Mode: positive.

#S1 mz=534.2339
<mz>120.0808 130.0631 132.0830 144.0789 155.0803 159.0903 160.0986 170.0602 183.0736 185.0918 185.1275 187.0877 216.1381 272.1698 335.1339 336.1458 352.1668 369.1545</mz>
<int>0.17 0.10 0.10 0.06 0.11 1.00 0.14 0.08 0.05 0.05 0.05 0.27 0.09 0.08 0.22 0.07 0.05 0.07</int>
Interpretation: Ion C28H32N5O6+, likely [M+H]+ of C28H31N5O6; structure open. Retention time: 267 s.
Ranked candidates for C28H31N5O6 [M+H]+: CC(NC(=O)C1CCC(=O)N1)C(=O)NC(Cc1c[nH]c2ccccc12)C(=O)NC(Cc1ccccc1)C(=O)O (in silico): 17%; other: 83%
Annotated peaks: 369.1545 C19H21N4O4+; 335.1339 C15H19N4O5+; 216.1381 C14H18NO+; 185.1275 C9H17N2O2+; 185.0918 C8H13N2O3+; 170.0602 C11H8NO+; 160.0986 C10H12N2+•; 159.0903 C10H11N2+; 155.0803 C7H11N2O2+; 120.0808 C8H10N+

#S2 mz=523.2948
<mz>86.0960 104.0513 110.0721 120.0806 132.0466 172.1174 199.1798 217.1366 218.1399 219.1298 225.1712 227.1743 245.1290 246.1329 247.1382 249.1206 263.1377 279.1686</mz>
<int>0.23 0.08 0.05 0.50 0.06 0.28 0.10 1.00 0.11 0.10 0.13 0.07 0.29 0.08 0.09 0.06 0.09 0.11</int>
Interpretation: Ion C26H43N4O5S+, likely [M+H]+ of C26H42N4O5S; structure open. Retention time: 273 s.
Annotated peaks: 279.1686 C15H23N2O3+; 263.1377 C14H19N2O3+; 227.1743 C12H23N2O2+; 225.1712 C11H21N4O+; 217.1366 C10H21N2OS+; 199.1798 C11H23N2O+; 132.0466 C5H10NOS+; 120.0806 C8H10N+; 86.0960 C5H12N+

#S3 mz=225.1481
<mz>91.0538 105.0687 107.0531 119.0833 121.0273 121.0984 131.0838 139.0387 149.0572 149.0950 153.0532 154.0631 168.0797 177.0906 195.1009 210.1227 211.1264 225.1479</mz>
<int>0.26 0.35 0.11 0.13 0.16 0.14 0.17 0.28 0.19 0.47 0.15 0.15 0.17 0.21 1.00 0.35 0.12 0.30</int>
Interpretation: Ion formula C13H21O3+; adduct and structure open. Retention time: 324 s.
Ranked candidates for C13H20O3 [M+H]+: Methyl jasmonate, CCC=CCC1C(=O)CCC1CC(=O)OC: 17%; 2,6-dimethyl-10-oxoundeca-2,6-dienoic acid, CC(=O)CCC=C(C)CCC=C(C)C(=O)O: 5%; other: 78%
Annotated peaks: 225.1479 precursor; 195.1009 C11H15O3+; 177.0906 C11H13O2+; 149.0950 C10H13O+; 139.0387 C7H7O3+; 121.0273 C7H5O2+; 105.0687 C8H9+; 91.0538 C7H7+

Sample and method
Sample origin: Homo sapiens
MS platform: maXis
Method: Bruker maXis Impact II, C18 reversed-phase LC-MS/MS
Extract: ethyl acetate and methanol
Material: sputum
Clinical group: cystic fibrosis
Study: Longitudinal CF Sputum Samples
